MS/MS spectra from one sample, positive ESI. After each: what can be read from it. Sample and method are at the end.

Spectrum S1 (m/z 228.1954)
95.0858 100 C7H11+
81.0701 68 C6H9+
67.0543 51 C5H7+
55.0543 43 C4H7+
109.1011 27 C8H13+
Result: Ion formula C13H26NO2+; adduct and structure open. (p = 1.00). tR 17.1 min. CE 50.

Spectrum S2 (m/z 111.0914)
111.0916 100 C6H11N2+ (precursor)
70.0651 22 C4H8N+
66.9145 2
51.9516 2
Result: Ion formula C6H11N2+; adduct and structure open. (p = 0.99). tR 17.1 min. CE 50.

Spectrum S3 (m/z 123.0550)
123.0551 100 C6H7N2O+ (precursor)
80.0493 18 C5H6N+
76.0940 6
96.0442 3 C5H6NO+
104.1394 2
Result: C6H7N2O+; most likely C6H6N2O as [M+H]+. No structure assigned. (p = 0.96). tR 17.1 min. CE 50.
Ranked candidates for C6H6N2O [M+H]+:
- Nicotinamide, NC(=O)c1cccnc1 (0.30)
- Isonicotinamide, NC(=O)c1ccncc1 (0.28)
- not listed (0.42)

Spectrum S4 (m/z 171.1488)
72.0445 100 C3H6NO+
46.0652 98 C2H8N+
89.0713 68 C3H9N2O+
171.1494 45 C9H19N2O+ (precursor)
55.0541 43 C4H7+
83.0855 24 C6H11+
57.0700 24 C4H9+
132.0492 23
135.1814 23
Result: Best structure, with high confidence: 3-Cyclohexyl-1,1-dimethylurea, CN(C)C(=O)NC1CCCCC1 (C9H18N2O, [M+H]+). (p = 0.91). tR 17.1 min. CE 50.
Ranked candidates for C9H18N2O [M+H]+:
- 3-Cyclohexyl-1,1-dimethylurea, CN(C)C(=O)NC1CCCCC1 (0.91)
- not listed (0.09)

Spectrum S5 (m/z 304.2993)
91.0541 100 C7H7+
304.2990 60 C21H38N+ (precursor)
58.0650 39 C3H8N+
212.2374 25 C14H30N+
208.8838 21
231.8993 8
226.8948 8
190.8727 6
145.1239 4
Result: Benzododecinium, CCCCCCCCCCCC[N+](C)(C)Cc1ccccc1 or a close isomer (C21H38N, [M]+). (p = 0.97). tR 17.1 min. CE 50.
Ranked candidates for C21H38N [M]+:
- Benzododecinium, CCCCCCCCCCCC[N+](C)(C)Cc1ccccc1 (0.49)
- not listed (0.51)

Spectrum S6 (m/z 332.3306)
91.0541 100 C7H7+
332.3310 60 C23H42N+ (precursor)
58.0650 41 C3H8N+
240.2677 27 C16H34N+
Result: Benzyl-dimethyl-tetradecylammonium, CCCCCCCCCCCCCC[N+](C)(C)Cc1ccccc1 or a close isomer (C23H42N, [M]+). (p = 0.96). tR 17.1 min. CE 50.
Ranked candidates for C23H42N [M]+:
- Benzyl-dimethyl-tetradecylammonium, CCCCCCCCCCCCCC[N+](C)(C)Cc1ccccc1 (0.96)
- not listed (0.04)

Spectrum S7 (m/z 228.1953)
95.0855 100 C7H11+
67.0544 76 C5H7+
81.0700 44 C6H9+
55.0542 35 C4H7+
175.1485 34 C13H19+
109.1008 34 C8H13+
Result: Ion formula C13H26NO2+; adduct and structure open. (p = 1.00). tR 17.1 min. CE 50.

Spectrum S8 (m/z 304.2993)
91.0541 100 C7H7+
304.2996 58 C21H38N+ (precursor)
58.0650 31 C3H8N+
212.2371 22 C14H30N+
87.9889 4
Result: Benzododecinium, CCCCCCCCCCCC[N+](C)(C)Cc1ccccc1 or a close isomer (C21H38N, [M]+). (p = 0.97). tR 17.2 min. CE 50.
Ranked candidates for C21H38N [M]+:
- Benzododecinium, CCCCCCCCCCCC[N+](C)(C)Cc1ccccc1 (0.97)
- not listed (0.03)

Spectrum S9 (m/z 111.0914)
111.0915 100 C6H11N2+ (precursor)
70.0651 21 C4H8N+
42.0339 3 C2H4N+
92.9517 2
Result: Ion formula C6H11N2+; adduct and structure open. (p = 0.99). tR 17.2 min. CE 50.

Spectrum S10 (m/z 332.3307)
91.0541 100 C7H7+
332.3312 78 C23H42N+ (precursor)
58.0650 38 C3H8N+
240.2686 29 C16H34N+
Result: Benzyl-dimethyl-tetradecylammonium, CCCCCCCCCCCCCC[N+](C)(C)Cc1ccccc1 or a close isomer (C23H42N, [M]+). (p = 0.97). tR 17.2 min. CE 50.
Ranked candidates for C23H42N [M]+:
- Benzyl-dimethyl-tetradecylammonium, CCCCCCCCCCCCCC[N+](C)(C)Cc1ccccc1 (0.97)
- not listed (0.03)

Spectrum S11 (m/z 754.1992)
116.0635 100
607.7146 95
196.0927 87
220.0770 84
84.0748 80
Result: Not annotated. tR 17.2 min. CE 50.

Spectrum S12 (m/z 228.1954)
95.0856 100 C7H11+
81.0696 69 C6H9+
67.0544 42 C5H7+
60.0808 36
109.1010 33 C8H13+
95.0723 31
52.9774 30
Result: Ion formula C13H26NO2+; adduct and structure open. (p = 1.00). tR 17.2 min. CE 50.

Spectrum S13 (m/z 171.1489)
46.0652 100 C2H8N+
72.0446 80 C3H6NO+
89.0710 69 C3H9N2O+
171.1494 47 C9H19N2O+ (precursor)
55.0543 39 C4H7+
57.0699 30 C4H9+
158.9309 24
134.8880 23
Result: C9H19N2O+; most likely C9H18N2O as [M+H]+. No structure assigned. (p = 0.97). tR 17.2 min. CE 50.
Ranked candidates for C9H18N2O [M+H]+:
- 3-Cyclohexyl-1,1-dimethylurea, CN(C)C(=O)NC1CCCCC1 (0.30)
- not listed (0.70)

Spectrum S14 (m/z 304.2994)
91.0541 100 C7H7+
304.2996 50 C21H38N+ (precursor)
58.0650 42 C3H8N+
212.2380 22 C14H30N+
63.0408 5
Result: Benzododecinium, CCCCCCCCCCCC[N+](C)(C)Cc1ccccc1 or a close isomer (C21H38N, [M]+). Class: Benzene and substituted derivatives. (p = 0.97). tR 17.2 min. CE 50.
Ranked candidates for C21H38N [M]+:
- Benzododecinium, CCCCCCCCCCCC[N+](C)(C)Cc1ccccc1 (0.97)
- not listed (0.03)

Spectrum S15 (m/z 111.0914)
111.0916 100 C6H11N2+ (precursor)
70.0651 21 C4H8N+
106.0113 2
81.0140 2
Result: Ion formula C6H11N2+; adduct and structure open. (p = 0.99). tR 17.3 min. CE 50.

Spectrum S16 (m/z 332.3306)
91.0541 100 C7H7+
332.3310 77 C23H42N+ (precursor)
58.0650 38 C3H8N+
240.2689 24 C16H34N+
Result: Ion formula C23H42N+; adduct and structure open. (p = 1.00). tR 17.3 min. CE 50.

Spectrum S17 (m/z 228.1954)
95.0857 100 C7H11+
55.0543 55 C4H7+
67.0540 51 C5H7+
81.0699 40 C6H9+
74.9727 21
Result: Ion formula C13H26NO2+; adduct and structure open. (p = 1.00). tR 17.3 min. CE 50.

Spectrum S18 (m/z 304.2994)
91.0542 100 C7H7+
304.2990 55 C21H38N+ (precursor)
58.0650 44 C3H8N+
212.2371 25 C14H30N+
208.8842 7
231.9021 5
Result: Benzododecinium, CCCCCCCCCCCC[N+](C)(C)Cc1ccccc1 or a close isomer (C21H38N, [M]+). (p = 0.97). tR 17.3 min. CE 50.
Ranked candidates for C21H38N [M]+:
- Benzododecinium, CCCCCCCCCCCC[N+](C)(C)Cc1ccccc1 (0.97)
- not listed (0.03)

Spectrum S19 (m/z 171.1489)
46.0651 100 C2H8N+
72.0443 86 C3H6NO+
89.0709 59 C3H9N2O+
171.1491 50 C9H19N2O+ (precursor)
55.0541 28 C4H7+
41.0050 28
Result: Best structure, with high confidence: 3-Cyclohexyl-1,1-dimethylurea, CN(C)C(=O)NC1CCCCC1 (C9H18N2O, [M+H]+). (p = 0.91). tR 17.3 min. CE 50.
Ranked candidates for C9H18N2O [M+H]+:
- 3-Cyclohexyl-1,1-dimethylurea, CN(C)C(=O)NC1CCCCC1 (0.91)
- not listed (0.09)

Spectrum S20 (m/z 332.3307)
91.0541 100 C7H7+
332.3311 79 C23H42N+ (precursor)
58.0650 40 C3H8N+
240.2687 28 C16H34N+
Result: Benzyl-dimethyl-tetradecylammonium, CCCCCCCCCCCCCC[N+](C)(C)Cc1ccccc1 or a close isomer (C23H42N, [M]+). (p = 0.97). tR 17.3 min. CE 50.
Ranked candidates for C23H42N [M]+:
- Benzyl-dimethyl-tetradecylammonium, CCCCCCCCCCCCCC[N+](C)(C)Cc1ccccc1 (0.97)
- not listed (0.03)

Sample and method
MS platform: Thermo Orbitrap Exploris 240
Run type: pooled QC
Sample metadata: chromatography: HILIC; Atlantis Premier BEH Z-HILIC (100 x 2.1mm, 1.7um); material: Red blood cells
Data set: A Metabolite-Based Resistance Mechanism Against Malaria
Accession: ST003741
